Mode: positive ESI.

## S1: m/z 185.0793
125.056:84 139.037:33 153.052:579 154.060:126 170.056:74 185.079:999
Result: 3,4,5-Trimethoxyphenol, C9H12O4, [M+H]+, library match (level 2). SMILES COc1cc(O)cc(OC)c1OC. (Benzenoids / Phenols). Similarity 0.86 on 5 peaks. Eluted at 134 s.
Peak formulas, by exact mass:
  139.037 C7H7O3+ loss of C2H6O
  185.079 precursor

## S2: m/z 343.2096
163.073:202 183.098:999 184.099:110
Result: Composition C16H32NaO6+; not identified further. Eluted at 90 s.
Peak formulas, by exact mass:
  183.098 C8H16NaO3+ loss of C8H16O3

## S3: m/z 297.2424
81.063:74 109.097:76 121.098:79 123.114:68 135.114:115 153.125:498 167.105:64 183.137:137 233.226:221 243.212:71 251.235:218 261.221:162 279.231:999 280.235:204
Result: Likely formula C18H32O3 ([M+H]+, ion C18H33O3+). Eluted at 285 s.
Peak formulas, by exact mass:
  153.125 C10H17O+ loss of C8H16O2
  167.105 C10H15O2+ loss of C8H18O
  183.137 C11H19O2+ loss of C7H14O
  233.226 C17H29+ loss of CH2O2 + H2O
  243.212 C18H27+ loss of 3 H2O
  251.235 C17H31O+ loss of CH2O2
  261.221 C18H29O+ loss of 2 H2O
  279.231 C18H31O2+ loss of H2O

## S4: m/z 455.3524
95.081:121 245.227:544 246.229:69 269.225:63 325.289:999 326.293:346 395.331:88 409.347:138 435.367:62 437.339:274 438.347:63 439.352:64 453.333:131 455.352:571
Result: Composition C30H47O3+; not identified further. Eluted at 312 s.
Peak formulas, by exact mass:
  245.227 C18H29+
  269.225 C20H29+ loss of C10H18O3
  325.289 C24H37+ loss of C6H10O3
  395.331 C28H43O+ loss of C2H4O2
  409.347 C29H45O+ loss of CH2O2
  437.339 C30H45O2+ loss of H2O
  455.352 precursor

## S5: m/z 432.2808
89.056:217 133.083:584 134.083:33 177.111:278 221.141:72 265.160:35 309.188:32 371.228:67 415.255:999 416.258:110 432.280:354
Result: Composition C18H42NO10+; not identified further. Another ion of the same compound would help confirm this. Eluted at 147 s.
Peak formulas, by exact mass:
  177.111 C8H17O4+
  371.228 C16H35O9+ loss of C2H7NO
  415.255 C18H39O10+ loss of NH3
  432.280 precursor

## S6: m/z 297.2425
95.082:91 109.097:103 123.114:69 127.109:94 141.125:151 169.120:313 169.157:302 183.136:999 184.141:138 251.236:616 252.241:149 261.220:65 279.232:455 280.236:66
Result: Likely formula C18H32O3 ([M+H]+, ion C18H33O3+). Eluted at 283 s.
Peak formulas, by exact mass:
  141.125 C9H17O+ loss of C9H16O2
  169.120 C10H17O2+ loss of C8H16O
  169.157 C11H21O+ loss of C7H12O2
  183.136 C11H19O2+ loss of C7H14O
  251.236 C17H31O+ loss of CH2O2
  261.220 C18H29O+ loss of 2 H2O
  279.232 C18H31O2+ loss of H2O

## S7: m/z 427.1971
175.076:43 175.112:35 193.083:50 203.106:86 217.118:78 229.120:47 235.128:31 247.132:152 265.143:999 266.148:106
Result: Likely formula C21H30O9 ([M+H]+, ion C21H31O9+). Eluted at 130 s.
Peak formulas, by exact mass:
  175.076 C11H11O2+
  193.083 C11H13O3+
  203.106 C13H15O2+
  229.120 C15H17O2+ loss of C6H14O7
  247.132 C15H19O3+ loss of C6H12O6
  265.143 C15H21O4+ loss of C6H10O5

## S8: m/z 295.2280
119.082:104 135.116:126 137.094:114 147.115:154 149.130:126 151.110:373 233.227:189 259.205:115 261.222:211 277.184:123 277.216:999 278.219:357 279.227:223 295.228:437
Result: Composition C18H31O3+; not identified further. Eluted at 233 s.
Peak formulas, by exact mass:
  135.116 C10H15+ loss of C8H16O3
  137.094 C9H13O+ loss of C9H18O2
  147.115 C11H15+ loss of C7H16O3
  151.110 C10H15O+ loss of C8H16O2
  233.227 C17H29+ loss of CH2O3
  259.205 C18H27O+ loss of 2 H2O
  277.216 C18H29O2+ loss of H2O
  295.228 precursor

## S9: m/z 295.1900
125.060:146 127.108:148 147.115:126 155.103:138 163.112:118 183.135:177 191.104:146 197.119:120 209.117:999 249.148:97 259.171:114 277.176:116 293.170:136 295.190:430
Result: Composition C17H27O4+; not identified further. Eluted at 195 s.
Peak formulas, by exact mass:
  125.060 C7H9O2+ loss of C10H18O2
  147.115 C11H15+ loss of C6H12O4
  163.112 C11H15O+ loss of C6H12O3
  183.135 C11H19O2+ loss of C6H8O2
  191.104 C12H15O2+ loss of C5H12O2
  209.117 C12H17O3+ loss of C5H10O
  249.148 C15H21O3+ loss of C2H6O
  259.171 C17H23O2+ loss of 2 H2O
  277.176 C17H25O3+ loss of H2O
  295.190 precursor

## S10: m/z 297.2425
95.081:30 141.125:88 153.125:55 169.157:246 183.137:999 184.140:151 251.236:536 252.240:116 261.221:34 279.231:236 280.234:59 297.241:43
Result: Likely formula C18H32O3 ([M+H]+, ion C18H33O3+). Eluted at 283 s.
Peak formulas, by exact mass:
  169.157 C11H21O+ loss of C7H12O2
  183.137 C11H19O2+ loss of C7H14O
  251.236 C17H31O+ loss of CH2O2
  279.231 C18H31O2+ loss of H2O
  297.241 precursor

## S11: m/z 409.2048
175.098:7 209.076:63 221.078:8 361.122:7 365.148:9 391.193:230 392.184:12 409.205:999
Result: Level 4: C25H26F2N2O | [M+H]+. Eluted at 139 s.
Peak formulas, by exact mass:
  365.148 C22H19F2N2O+ loss of C3H8
  391.193 C25H25F2N2+ loss of H2O
  392.184 C25H24F2NO+ loss of NH3
  409.205 precursor

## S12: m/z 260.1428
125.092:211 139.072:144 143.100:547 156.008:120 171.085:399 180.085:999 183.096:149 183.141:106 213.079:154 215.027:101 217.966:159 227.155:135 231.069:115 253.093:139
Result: Unassigned. Eluted at 92 s.

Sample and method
Acquired on: maXis
Sample: run type: blank
Project: DrugMetabolism
Keywords: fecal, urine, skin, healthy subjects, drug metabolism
